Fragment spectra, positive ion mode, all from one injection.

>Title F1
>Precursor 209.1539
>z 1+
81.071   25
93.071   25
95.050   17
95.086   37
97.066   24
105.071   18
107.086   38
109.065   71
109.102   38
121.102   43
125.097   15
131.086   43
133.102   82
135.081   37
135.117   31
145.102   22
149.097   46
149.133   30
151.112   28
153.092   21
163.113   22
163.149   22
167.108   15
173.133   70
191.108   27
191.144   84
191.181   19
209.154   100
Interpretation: Ion formula C13H21O2+; adduct and structure open. (p = 1.00). RT = 891 s.
Peak assignments: 81.071 C6H9+ | 93.071 C7H9+ | 95.050 C6H7O+ | 95.086 C7H11+ | 97.066 C6H9O+ | 105.071 C8H9+ | 107.086 C8H11+ | 109.065 C7H9O+ | 109.102 C8H13+ | 121.102 C9H13+ | 125.097 C8H13O+ | 131.086 C10H11+ | 133.102 C10H13+ | 135.081 C9H11O+ | 135.117 C10H15+ | 145.102 C11H13+ | 149.097 C10H13O+ | 149.133 C11H17+ | 151.112 C10H15O+ | 153.092 C9H13O2+ | 163.113 C11H15O+ | 163.149 C12H19+ | 167.108 C10H15O2+ | 173.133 C13H17+ | 191.144 C13H19O+ | 209.154 C13H21O2+ precursor

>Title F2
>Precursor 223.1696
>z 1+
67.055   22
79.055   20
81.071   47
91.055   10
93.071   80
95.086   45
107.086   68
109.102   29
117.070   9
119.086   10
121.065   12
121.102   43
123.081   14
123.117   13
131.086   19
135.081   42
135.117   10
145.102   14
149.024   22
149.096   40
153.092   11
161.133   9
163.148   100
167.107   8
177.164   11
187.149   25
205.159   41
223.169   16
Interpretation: Ion formula C14H23O2+; adduct and structure open. (p = 1.00). RT = 888 s.
Peak assignments: 67.055 C5H7+ | 79.055 C6H7+ | 81.071 C6H9+ | 91.055 C7H7+ | 93.071 C7H9+ | 95.086 C7H11+ | 107.086 C8H11+ | 109.102 C8H13+ | 117.070 C9H9+ | 119.086 C9H11+ | 121.065 C8H9O+ | 121.102 C9H13+ | 123.081 C8H11O+ | 123.117 C9H15+ | 135.081 C9H11O+ | 135.117 C10H15+ | 145.102 C11H13+ | 149.096 C10H13O+ | 153.092 C9H13O2+ | 161.133 C12H17+ | 163.148 C12H19+ | 167.107 C10H15O2+ | 177.164 C13H21+ | 187.149 C14H19+ | 205.159 C14H21O+ | 223.169 C14H23O2+ precursor

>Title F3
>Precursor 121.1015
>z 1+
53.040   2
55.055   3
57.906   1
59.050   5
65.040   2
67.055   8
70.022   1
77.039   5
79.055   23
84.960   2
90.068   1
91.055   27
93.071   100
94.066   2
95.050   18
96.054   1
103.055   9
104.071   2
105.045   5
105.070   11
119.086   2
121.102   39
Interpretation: Ion formula C9H13+; adduct and structure open. (p = 1.00). RT = 888 s.
Peak assignments: 67.055 C5H7+ | 77.039 C6H5+ | 79.055 C6H7+ | 91.055 C7H7+ | 93.071 C7H9+ | 105.070 C8H9+ | 121.102 C9H13+ precursor
Chance of each structure for C9H14O [M+H-H2O]+: 2-methylocta-3,5,7-trien-2-ol, C=CC=CC=CC(C)(C)O (6%) | nona-3,5,7-trien-2-ol, CC=CC=CC=CC(C)O (6%) | 2,6-dimethylhept-5-en-3-yn-2-ol, CC(C)=CC#CC(C)(C)O (4%) | none of these (84%)

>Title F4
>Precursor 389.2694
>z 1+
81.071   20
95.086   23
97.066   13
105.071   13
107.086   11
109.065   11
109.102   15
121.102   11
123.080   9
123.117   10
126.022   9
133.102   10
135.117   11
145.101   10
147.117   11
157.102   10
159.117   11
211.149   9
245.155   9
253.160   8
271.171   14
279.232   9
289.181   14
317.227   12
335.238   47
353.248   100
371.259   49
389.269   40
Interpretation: Ion formula C24H37O4+; adduct and structure open. Likely class: Steroids and steroid derivatives. (p = 1.00). RT = 889 s.
Peak assignments: 81.071 C6H9+ | 95.086 C7H11+ | 97.066 C6H9O+ | 105.071 C8H9+ | 107.086 C8H11+ | 109.065 C7H9O+ | 109.102 C8H13+ | 121.102 C9H13+ | 123.080 C8H11O+ | 123.117 C9H15+ | 133.102 C10H13+ | 135.117 C10H15+ | 145.101 C11H13+ | 147.117 C11H15+ | 157.102 C12H13+ | 159.117 C12H15+ | 211.149 C16H19+ | 245.155 C16H21O2+ | 271.171 C18H23O2+ | 279.232 C18H31O2+ | 289.181 C18H25O3+ | 317.227 C24H29+ | 335.238 C24H31O+ | 353.248 C24H33O2+ | 371.259 C24H35O3+ | 389.269 C24H37O4+ precursor
Chance of each structure for C24H36O4 [M+H]+: 7alpha-hydroxy-3-oxochol-4-en-24-oate, CC(CCC(=O)O)C1CCC2C3C(O)CC4=CC(=O)CCC4(C)C3CCC12C (6%) | 6beta-Hydroxy-3-oxochol-4-en-24-oic Acid, CC(CCC(=O)O)C1CCC2C3CC(O)C4=CC(=O)CCC4(C)C3CCC12C (4%) | none of these (90%)

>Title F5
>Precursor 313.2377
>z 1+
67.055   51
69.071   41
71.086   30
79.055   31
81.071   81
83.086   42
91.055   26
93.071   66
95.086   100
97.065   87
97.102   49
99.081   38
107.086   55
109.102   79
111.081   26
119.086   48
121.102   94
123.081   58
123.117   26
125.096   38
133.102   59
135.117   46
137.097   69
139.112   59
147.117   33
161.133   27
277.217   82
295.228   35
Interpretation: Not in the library, but it fragments like FA 18:1;O2 offset by -2.0157 = -H2. That gives C18H32O4 ([M+H]+). Most simply two fewer hydrogens (one more ring or double bond), position undetermined. Treat the relationship as a lead only. RT = 889 s.
Peak assignments: 67.055 C5H7+ | 69.071 C5H9+ | 71.086 C5H11+ | 79.055 C6H7+ | 81.071 C6H9+ | 83.086 C6H11+ | 91.055 C7H7+ | 93.071 C7H9+ | 95.086 C7H11+ | 97.065 C6H9O+ | 97.102 C7H13+ | 107.086 C8H11+ | 109.102 C8H13+ | 111.081 C7H11O+ | 119.086 C9H11+ | 121.102 C9H13+ | 123.081 C8H11O+ | 123.117 C9H15+ | 125.096 C8H13O+ | 133.102 C10H13+ | 135.117 C10H15+ | 137.097 C9H13O+ | 139.112 C9H15O+ | 147.117 C11H15+ | 277.217 C18H29O2+

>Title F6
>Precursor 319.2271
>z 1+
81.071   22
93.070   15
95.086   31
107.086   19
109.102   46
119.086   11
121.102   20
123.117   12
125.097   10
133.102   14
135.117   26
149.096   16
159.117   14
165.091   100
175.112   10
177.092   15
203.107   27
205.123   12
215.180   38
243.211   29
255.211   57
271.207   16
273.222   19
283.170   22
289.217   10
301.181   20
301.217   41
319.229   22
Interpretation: Ion formula C20H31O3+; adduct and structure open. (p = 1.00). RT = 888 s.
Peak assignments: 81.071 C6H9+ | 93.070 C7H9+ | 95.086 C7H11+ | 107.086 C8H11+ | 109.102 C8H13+ | 119.086 C9H11+ | 121.102 C9H13+ | 123.117 C9H15+ | 125.097 C8H13O+ | 133.102 C10H13+ | 135.117 C10H15+ | 149.096 C10H13O+ | 159.117 C12H15+ | 165.091 C10H13O2+ | 175.112 C12H15O+ | 177.092 C11H13O2+ | 203.107 C13H15O2+ | 205.123 C13H17O2+ | 215.180 C16H23+ | 243.211 C18H27+ | 255.211 C19H27+ | 271.207 C19H27O+ | 273.222 C19H29O+ | 289.217 C19H29O2+ | 301.217 C20H29O2+ | 319.229 C20H31O3+ precursor

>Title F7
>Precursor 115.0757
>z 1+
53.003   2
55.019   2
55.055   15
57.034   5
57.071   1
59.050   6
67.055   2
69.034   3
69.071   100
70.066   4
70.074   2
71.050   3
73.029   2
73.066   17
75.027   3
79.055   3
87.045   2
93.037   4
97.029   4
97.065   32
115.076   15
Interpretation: Ion formula C6H11O2+; adduct and structure open. Likely class: Lactones. (p = 1.00). RT = 887 s.
Peak assignments: 55.055 C4H7+ | 57.034 C3H5O+ | 59.050 C3H7O+ | 69.071 C5H9+ | 73.066 C4H9O+ | 97.065 C6H9O+ | 115.076 C6H11O2+ precursor

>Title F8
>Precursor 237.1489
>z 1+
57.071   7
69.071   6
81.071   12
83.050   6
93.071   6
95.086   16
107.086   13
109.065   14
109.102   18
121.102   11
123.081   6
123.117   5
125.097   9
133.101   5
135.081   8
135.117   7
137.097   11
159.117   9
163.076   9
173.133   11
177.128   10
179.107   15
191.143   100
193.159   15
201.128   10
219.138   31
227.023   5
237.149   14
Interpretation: Likely formula C14H20O3 ([M+H]+, ion C14H21O3+). (p = 0.96). RT = 888 s.
Peak assignments: 57.071 C4H9+ | 69.071 C5H9+ | 81.071 C6H9+ | 83.050 C5H7O+ | 93.071 C7H9+ | 95.086 C7H11+ | 107.086 C8H11+ | 109.065 C7H9O+ | 109.102 C8H13+ | 121.102 C9H13+ | 123.081 C8H11O+ | 123.117 C9H15+ | 125.097 C8H13O+ | 133.101 C10H13+ | 135.081 C9H11O+ | 135.117 C10H15+ | 137.097 C9H13O+ | 159.117 C12H15+ | 163.076 C10H11O2+ | 173.133 C13H17+ | 177.128 C12H17O+ | 179.107 C11H15O2+ | 191.143 C13H19O+ | 193.159 C13H21O+ | 201.128 C14H17O+ | 219.138 C14H19O2+ | 237.149 C14H21O3+ precursor

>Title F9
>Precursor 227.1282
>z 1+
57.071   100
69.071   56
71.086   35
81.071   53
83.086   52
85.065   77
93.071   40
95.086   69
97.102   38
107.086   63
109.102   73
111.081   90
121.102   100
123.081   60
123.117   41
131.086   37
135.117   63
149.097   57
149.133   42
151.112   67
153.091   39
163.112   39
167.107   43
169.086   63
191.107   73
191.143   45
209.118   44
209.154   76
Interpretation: Likely formula C12H18O4 ([M+H]+, ion C12H19O4+). (p = 0.85). RT = 888 s.
Peak assignments: 57.071 C4H9+ | 69.071 C5H9+ | 71.086 C5H11+ | 81.071 C6H9+ | 83.086 C6H11+ | 85.065 C5H9O+ | 93.071 C7H9+ | 95.086 C7H11+ | 97.102 C7H13+ | 107.086 C8H11+ | 109.102 C8H13+ | 111.081 C7H11O+ | 121.102 C9H13+ | 123.081 C8H11O+ | 123.117 C9H15+ | 131.086 C10H11+ | 135.117 C10H15+ | 149.097 C10H13O+ | 149.133 C11H17+ | 151.112 C10H15O+ | 153.091 C9H13O2+ | 163.112 C11H15O+ | 167.107 C10H15O2+ | 169.086 C9H13O3+ | 191.107 C12H15O2+ | 209.118 C12H17O3+

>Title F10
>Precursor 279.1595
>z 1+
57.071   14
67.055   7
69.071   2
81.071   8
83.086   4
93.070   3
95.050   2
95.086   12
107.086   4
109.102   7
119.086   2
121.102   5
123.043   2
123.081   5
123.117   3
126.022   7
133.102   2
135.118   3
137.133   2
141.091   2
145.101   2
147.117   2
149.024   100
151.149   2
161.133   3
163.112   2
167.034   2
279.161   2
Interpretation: C16H22O4, [M+H]+: Dibutyl phthalate or an isomer (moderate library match). CCCCOC(=O)c1ccccc1C(=O)OCCCC. Class: Benzenoids > Benzene and substituted derivatives. RT = 888 s.
Peak assignments: 67.055 C5H7+ | 69.071 C5H9+ | 81.071 C6H9+ | 93.070 C7H9+ | 95.086 C7H11+ | 109.102 C8H13+ | 119.086 C9H11+ | 121.102 C9H13+ | 123.081 C8H11O+ | 123.117 C9H15+ | 133.102 C10H13+ | 135.118 C10H15+ | 137.133 C10H17+ | 149.024 C8H5O3+ | 161.133 C12H17+ | 167.034 C8H7O4+ | 279.161 C16H23O4+ precursor

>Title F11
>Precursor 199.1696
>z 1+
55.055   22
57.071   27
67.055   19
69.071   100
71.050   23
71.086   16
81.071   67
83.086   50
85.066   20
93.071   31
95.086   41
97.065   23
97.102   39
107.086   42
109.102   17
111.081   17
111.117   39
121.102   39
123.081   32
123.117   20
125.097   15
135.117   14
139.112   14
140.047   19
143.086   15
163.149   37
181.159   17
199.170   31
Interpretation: Likely formula C12H22O2 ([M+H]+, ion C12H23O2+). (p = 0.73). RT = 889 s.
Peak assignments: 55.055 C4H7+ | 57.071 C4H9+ | 67.055 C5H7+ | 69.071 C5H9+ | 71.050 C4H7O+ | 71.086 C5H11+ | 81.071 C6H9+ | 83.086 C6H11+ | 85.066 C5H9O+ | 93.071 C7H9+ | 95.086 C7H11+ | 97.065 C6H9O+ | 97.102 C7H13+ | 107.086 C8H11+ | 109.102 C8H13+ | 111.081 C7H11O+ | 111.117 C8H15+ | 121.102 C9H13+ | 123.117 C9H15+ | 125.097 C8H13O+ | 135.117 C10H15+ | 139.112 C9H15O+ | 163.149 C12H19+ | 181.159 C12H21O+ | 199.170 C12H23O2+ precursor

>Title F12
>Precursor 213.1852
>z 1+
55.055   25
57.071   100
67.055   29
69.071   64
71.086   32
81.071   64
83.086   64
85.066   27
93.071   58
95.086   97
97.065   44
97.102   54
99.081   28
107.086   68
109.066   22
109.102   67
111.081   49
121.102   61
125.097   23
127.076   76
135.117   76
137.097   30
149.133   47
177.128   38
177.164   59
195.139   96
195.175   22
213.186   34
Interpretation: Likely formula C13H24O2 ([M+H]+, ion C13H25O2+). (p = 0.96). RT = 890 s.
Peak assignments: 55.055 C4H7+ | 57.071 C4H9+ | 67.055 C5H7+ | 69.071 C5H9+ | 71.086 C5H11+ | 81.071 C6H9+ | 83.086 C6H11+ | 85.066 C5H9O+ | 93.071 C7H9+ | 95.086 C7H11+ | 97.065 C6H9O+ | 97.102 C7H13+ | 99.081 C6H11O+ | 107.086 C8H11+ | 109.066 C7H9O+ | 109.102 C8H13+ | 111.081 C7H11O+ | 125.097 C8H13O+ | 127.076 C7H11O2+ | 135.117 C10H15+ | 149.133 C11H17+ | 177.164 C13H21+ | 195.175 C13H23O+ | 213.186 C13H25O2+ precursor

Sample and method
Sample origin: Mus musculus
MS platform: Q-Exactive
Study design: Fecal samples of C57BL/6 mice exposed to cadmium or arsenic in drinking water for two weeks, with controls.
Medium: drinking water
Time: 2 weeks exposure
Method: nanoLC Q-Exactive positive DDA
Strain: C57BL/6
Material: feces
Study: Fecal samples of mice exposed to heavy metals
